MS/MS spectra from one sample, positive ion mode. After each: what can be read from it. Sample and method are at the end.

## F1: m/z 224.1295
224.1283,"100" precursor
165.0547,"42" C9H9O3+
93.0699,"28" C7H9+
121.0648,"18" C8H9O+
58.0656,"14" C3H8N+
155.9749,"14"
73.0288,"11" C3H5O2+
79.0545,"11" C6H7+
200.9730,"11"
87.0441,"8" C4H7O2+
89.0598,"6"
60.0812,"5" C3H10N+
138.0549,"5" C7H8NO2+
188.0707,"5"
177.9565,"5"
70.0655,"4" C4H8N+
206.0822,"4"
103.0391,"4" C4H7O3+
149.0123,"4"
57.0340,"4" C3H5O+
97.0282,"4" C5H5O2+
75.0443,"4" C3H7O2+
Assignment: Ion formula C12H18NO3+; adduct and structure open. Elutes at 0.4 min.

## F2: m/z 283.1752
89.0599,"100" C4H9O2+ from *CCOCCO
133.0861,"49" C6H13O3+ from *CCOCCOCCO
239.1488,"29" C10H23O6+
73.0287,"7"
177.1128,"6" C8H17O4+ from *CCOCCOCCOCCO
163.0750,"4"
Assignment: [M+H]+ of Hexaethylene glycol (C12H26O7); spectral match. OCCOCCOCCOCCOCCOCCO. (Organic oxygen compounds > Organooxygen compounds). Elutes at 0.8 min.

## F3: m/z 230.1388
167.0704,"100" C9H11O3+
189.0441,"43"
97.0648,"35" C6H9O+
213.0435,"31"
85.0650,"28" C5H9O+
149.0959,"27" C10H13O+
169.0858,"25" C9H13O3+
167.1068,"23" C10H15O2+
195.1020,"23" C11H15O3+
95.0857,"13" C7H11+
207.0538,"13"
203.0222,"13"
111.0808,"11" C7H11O+
168.0737,"11"
151.0751,"10" C9H11O2+
123.0812,"9" C8H11O+
164.9836,"9"
95.0491,"9" C6H7O+
131.0858,"9" C10H11+
70.0657,"8"
84.9601,"8"
121.1015,"8" C9H13+
Assignment: Ion C11H20NO4+, likely [M+NH4]+ of C11H16O4; structure open. Elutes at 0.9 min.

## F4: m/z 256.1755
89.0598,"100" C4H9O2+ from *CCOCCO
133.0859,"60" C6H13O3+ from *CCOCCOCCO
239.1490,"60" C10H23O6+
177.1122,"9" C8H17O4+ from *CCOCCOCCOCCO
240.1524,"8"
151.0966,"5" C6H15O4+ from *OCCOCCOCCO
90.0631,"5"
134.0893,"5"
Assignment: Best structure, with high confidence: pentaethylene glycol, OCCOCCOCCOCCOCCO (C10H22O6, [M+NH4]+). Likely class: Organooxygen compounds. Elutes at 1.2 min.
Possible structures for C10H22O6 [M+NH4]+ (probability): pentaethylene glycol, OCCOCCOCCOCCOCCO 91%; not listed 9%

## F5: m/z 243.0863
155.0704,"100" C8H11O3+
181.0497,"54" C9H9O4+
140.0468,"43" C7H8O3+•
193.0493,"23" C10H9O4+
215.0592,"22"
207.0658,"19" C11H11O4+
165.0549,"16" C9H9O3+
243.0863,"16" precursor
225.0759,"15" C11H13O5+
137.0596,"14" C8H9O2+
123.0439,"11" C7H7O2+
179.0703,"10" C10H11O3+
193.1390,"9"
195.0654,"8" C10H11O4+
197.0806,"8" C10H13O4+
156.0736,"8"
133.0282,"8" C8H5O2+
61.0288,"8" C2H5O2+
180.0417,"8"
102.0913,"7"
109.0648,"7" C7H9O+
197.0484,"6"
Assignment: Ion C11H15O6+, likely [M+H]+ of C11H14O6; structure open. Elutes at 1.2 min.
Possible structures for C11H14O6 [M+H]+ (probability): 2,3-dihydroxy-1-(4-hydroxy-3,5-dimethoxyphenyl)propan-1-one, COc1cc(C(=O)C(O)CO)cc(OC)c1O 48%; methyl 2-hydroxy-2-(4-hydroxy-3,5-dimethoxyphenyl)acetate, COC(=O)C(O)c1cc(OC)c(O)c(OC)c1 4%; not listed 48%

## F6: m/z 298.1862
87.0441,"100" C4H7O2+
253.1280,"91" C10H21O7+
140.0678,"87"
103.0391,"67" C4H7O3+
112.0868,"64"
70.0654,"57"
232.9279,"53"
133.0858,"47" C6H13O3+
207.1233,"44" C9H19O5+
89.0597,"39" C4H9O2+
121.0857,"39" C5H13O3+
235.1180,"37" C10H19O6+
250.9382,"34"
281.1364,"22"
131.0699,"12" C6H11O3+
81.0700,"11" C6H9+
199.0943,"10"
79.0544,"9" C6H7+
71.0862,"8" C5H11+
Assignment: Ion formula C12H28NO7+; adduct and structure open. Elutes at 1.2 min.

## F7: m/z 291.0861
139.0391,"100" C7H7O3+
123.0441,"51" C7H7O2+
147.0441,"17" C9H7O2+
165.0548,"16" C9H9O3+
207.0654,"8" C11H11O4+
140.0425,"8"
291.0861,"5" precursor
161.0599,"4" C10H9O2+
Assignment: [M+H]+, C15H14O6, Oc1cc(O)c2c(c1)OC(c1ccc(O)c(O)c1)C(O)C2, epicatechin [level 2] Alternative with the same formula: 3`,4,4`,5,7-Pentahydroxyflavan (Oc1cc(O)c2c(c1)OC(c1ccc(O)c(O)c1)CC2O). Compound class: Flavonoids. Elutes at 1.4 min.

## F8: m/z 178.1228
178.1228,"100" precursor
119.0493,"41" C8H7O+
58.0657,"19" C3H8N+
91.0544,"9" C7H7+
120.0526,"4"
149.0124,"3"
128.9509,"3"
73.0288,"2"
146.9613,"2"
59.0735,"2"
Assignment: Ion formula C11H16NO+; adduct and structure open. Elutes at 1.5 min.
Possible structures for C11H16NO [M]+ (probability): (3-formylphenyl)methyl-trimethylazanium, C[N+](C)(C)Cc1cccc(C=O)c1 34%; (2-formylphenyl)methyl-trimethylazanium, C[N+](C)(C)Cc1ccccc1C=O 27%; trimethyl(phenacyl)azanium, C[N+](C)(C)CC(=O)c1ccccc1 16%; (4-formylphenyl)methyl-trimethylazanium, C[N+](C)(C)Cc1ccc(C=O)cc1 4%; not listed 19%

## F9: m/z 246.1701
99.0442,"100" C5H7O2+
211.1332,"71" C12H19O3+
95.0493,"55" C6H7O+
153.0912,"54" C9H13O2+
169.1227,"46" C10H17O2+
135.0805,"43" C9H11O+
109.0650,"35" C7H9O+
193.1223,"34" C12H17O2+
151.1120,"33" C10H15O+
124.0870,"23"
175.1118,"20" C12H15O+
133.1013,"16" C10H13+
212.1366,"11"
93.0701,"11" C7H9+
95.0857,"10" C7H11+
123.0806,"9" C8H11O+
71.0496,"8" C4H7O+
229.1433,"7" C12H21O4+
81.0701,"7" C6H9+
111.0806,"6" C7H11O+
209.1174,"6"
100.0476,"6"
Assignment: Ion C12H24NO4+, likely [M+NH4]+ of C12H20O4; structure open. Elutes at 1.8 min.

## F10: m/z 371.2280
89.0599,"100" C4H9O2+ from *CCOCCO
133.0861,"49" C6H13O3+ from *CCOCCOCCO
177.1124,"10" C8H17O4+ from *CCOCCOCCOCCO
Assignment: Best structure, with high confidence: Octaethylene glycol, OCCOCCOCCOCCOCCOCCOCCOCCO (C16H34O9, [M+H]+). Likely class: Organooxygen compounds. Elutes at 1.8 min.
Possible structures for C16H34O9 [M+H]+ (probability): Octaethylene glycol, OCCOCCOCCOCCOCCOCCOCCOCCO 92%; not listed 8%

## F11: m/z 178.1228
178.1228,"100" precursor
119.0493,"45" C8H7O+
58.0657,"19" C3H8N+
133.1013,"11" C10H13+
91.0544,"10" C7H7+
119.0857,"4" C9H11+
120.0527,"4"
137.0600,"4"
73.0288,"3"
149.0125,"3"
128.9507,"2"
146.9612,"2"
105.0699,"2" C8H9+
Assignment: Ion formula C11H16NO+; adduct and structure open. Elutes at 1.9 min.
Possible structures for C11H16NO [M]+ (probability): (3-formylphenyl)methyl-trimethylazanium, C[N+](C)(C)Cc1cccc(C=O)c1 8%; (2-formylphenyl)methyl-trimethylazanium, C[N+](C)(C)Cc1ccccc1C=O 5%; not listed 87%

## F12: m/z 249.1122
249.1125,"100" precursor
159.0807,"24" C11H11O+
187.0756,"19" C12H11O2+
131.0857,"11" C10H11+
204.0783,"10" C12H12O3+•
189.0912,"10" C12H13O2+
231.1023,"7" C14H15O3+
129.0701,"7" C10H9+
161.0964,"7" C11H13O+
157.0652,"5" C11H9O+
171.0805,"5" C12H11O+
83.0858,"5" C6H11+
213.1124,"4"
175.0968,"3"
221.1175,"3" C13H17O3+
160.0839,"3"
216.0784,"3" C13H12O3+•
170.0727,"3" C12H10O+•
188.0793,"3"
143.0858,"3" C11H11+
173.0601,"3" C11H9O2+
199.0752,"3" C13H11O2+
Assignment: Ion formula C14H17O4+; adduct and structure open. Possibly formed in the source. Elutes at 2.0 min.

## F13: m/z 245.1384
125.0963,"100" C8H13O+
189.1123,"78" C9H17O4+
97.1014,"78" C7H13+
245.1386,"66" precursor
211.1331,"65"
227.1282,"23" C12H19O4+
193.1225,"23"
83.0858,"22" C6H11+
107.0857,"22" C8H11+
55.0548,"20" C4H7+
171.1017,"20" C9H15O3+
57.0341,"15" C3H5O+
67.0547,"13" C5H7+
125.0600,"12" C7H9O2+
135.0806,"10" C9H11O+
126.0997,"10"
95.0857,"10" C7H11+
190.1158,"9"
81.0702,"9" C6H9+
153.0912,"8" C9H13O2+
79.0545,"7" C6H7+
98.1046,"7"
Assignment: Ion formula C12H21O5+; adduct and structure open. Elutes at 2.2 min.

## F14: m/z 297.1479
237.0912,"100" C16H13O2+
279.1371,"98" C19H19O2+
297.1474,"86" precursor
99.0806,"83" C6H11O+
223.0759,"54" C15H11O2+
211.0758,"46" C14H11O2+
261.1842,"33"
81.0701,"32" C6H9+
175.1119,"28" C12H15O+
193.1224,"27" C12H17O2+
95.0856,"27" C7H11+
199.0754,"26" C13H11O2+
280.1408,"23"
133.1013,"23" C10H13+
238.0944,"21"
161.1327,"21" C12H17+
121.1013,"19" C9H13+
153.0912,"19" C9H13O2+
213.0909,"19" C14H13O2+
93.0699,"19" C7H9+
107.0857,"18" C8H11+
125.0599,"17" C7H9O2+
Assignment: Ion formula C19H21O3+; adduct and structure open. Elutes at 2.4 min.

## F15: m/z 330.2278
167.1433,"100" C11H19O+
149.1327,"45" C11H17+
295.1896,"29" C17H27O4+
277.1796,"23" C17H25O3+
107.0857,"23" C8H11+
95.0856,"20" C7H11+
213.1123,"20" C11H17O4+
109.1014,"19" C8H13+
71.0495,"18" C4H7O+
93.0701,"16" C7H9+
125.0598,"15" C7H9O2+
121.1013,"13" C9H13+
195.1014,"13"
168.1470,"13"
125.0963,"12" C8H13O+
151.0757,"11" C9H11O2+
153.0912,"9" C9H13O2+
81.0702,"9" C6H9+
167.1069,"9" C10H15O2+
59.0497,"8" C3H7O+
127.1119,"7" C8H15O+
209.1170,"7"
Assignment: Ion C17H32NO5+, likely [M+NH4]+ of C17H28O5; structure open. Elutes at 2.5 min.

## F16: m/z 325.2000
325.1990,"100" precursor
101.0598,"25" C5H9O2+
289.1790,"23" C18H25O3+
88.0758,"23"
123.0807,"21" C8H11O+
99.0441,"18" C5H7O2+
307.1892,"17" C18H27O4+
125.0963,"16" C8H13O+
109.0649,"16" C7H9O+
183.1018,"16" C10H15O3+
71.0496,"15" C4H7O+
95.0857,"14" C7H11+
135.0804,"14" C9H11O+
81.0701,"13" C6H9+
95.0491,"12" C6H7O+
97.0650,"12" C6H9O+
141.0911,"12" C8H13O2+
119.0858,"11" C9H11+
107.0857,"11" C8H11+
137.0961,"11" C9H13O+
121.0648,"11" C8H9O+
133.1011,"11" C10H13+
Assignment: Ion formula C18H29O5+; adduct and structure open. Elutes at 2.6 min.

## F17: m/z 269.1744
81.0701,"100" C6H9+
269.1743,"86" precursor
93.0700,"79" C7H9+
67.0546,"69" C5H7+
149.1326,"59" C11H17+
159.1170,"54" C12H15+
107.0856,"41" C8H11+
95.0856,"32" C7H11+
177.1274,"30" C12H17O+
79.0545,"28" C6H7+
121.1013,"25" C9H13+
69.0702,"25" C5H9+
133.1012,"24" C10H13+
83.0857,"24" C6H11+
97.0649,"22" C6H9O+
57.0340,"19" C3H5O+
91.0544,"19" C7H7+
135.1168,"19" C10H15+
117.0699,"18" C9H9+
131.0856,"17" C10H11+
111.0804,"17" C7H11O+
195.1382,"17" C12H19O2+
Assignment: Ion formula C15H25O4+; adduct and structure open. Elutes at 2.7 min.

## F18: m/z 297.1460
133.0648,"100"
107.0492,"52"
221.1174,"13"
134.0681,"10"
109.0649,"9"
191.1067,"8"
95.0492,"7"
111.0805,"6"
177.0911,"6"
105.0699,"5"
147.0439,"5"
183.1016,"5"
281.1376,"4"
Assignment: Unassigned. Elutes at 2.7 min.

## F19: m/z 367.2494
275.2004,"100" C18H27O2+
81.0701,"67" C6H9+
95.0856,"50" C7H11+
107.0857,"49" C8H11+
93.0700,"44" C7H9+
99.0442,"43" C5H7O2+
119.0856,"40" C9H11+
133.1012,"40" C10H13+
109.0649,"39" C7H9O+
140.0683,"38"
147.1170,"38" C11H15+
367.2513,"38" precursor
67.0546,"37" C5H7+
109.1012,"35" C8H13+
349.2394,"34" C21H33O4+
145.1012,"33" C11H13+
59.0497,"33" C3H7O+
105.0699,"32" C8H9+
79.0545,"31" C6H7+
121.1013,"30" C9H13+
97.0649,"28" C6H9O+
159.1169,"27" C12H15+
Assignment: Ion formula C21H35O5+; adduct and structure open. Elutes at 2.7 min.

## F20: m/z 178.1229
178.1228,"100" precursor
119.0493,"44" C8H7O+
58.0657,"19" C3H8N+
91.0543,"12" C7H7+
120.0525,"4"
133.1012,"4" C10H13+
73.0288,"3"
105.0336,"2" C7H5O+
Assignment: Ion formula C11H16NO+; adduct and structure open. Elutes at 2.7 min.
Possible structures for C11H16NO [M]+ (probability): (3-formylphenyl)methyl-trimethylazanium, C[N+](C)(C)Cc1cccc(C=O)c1 34%; (2-formylphenyl)methyl-trimethylazanium, C[N+](C)(C)Cc1ccccc1C=O 27%; trimethyl(phenacyl)azanium, C[N+](C)(C)CC(=O)c1ccccc1 16%; (4-formylphenyl)methyl-trimethylazanium, C[N+](C)(C)Cc1ccc(C=O)cc1 4%; not listed 19%

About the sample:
Source: Homo sapiens
Acquired on: Q Exactive
Sample metadata: extract: ethanol-water (9:1); method: C18 reverse phase, positive ESI, Q Exactive; time: day 7; material: feces
Accession: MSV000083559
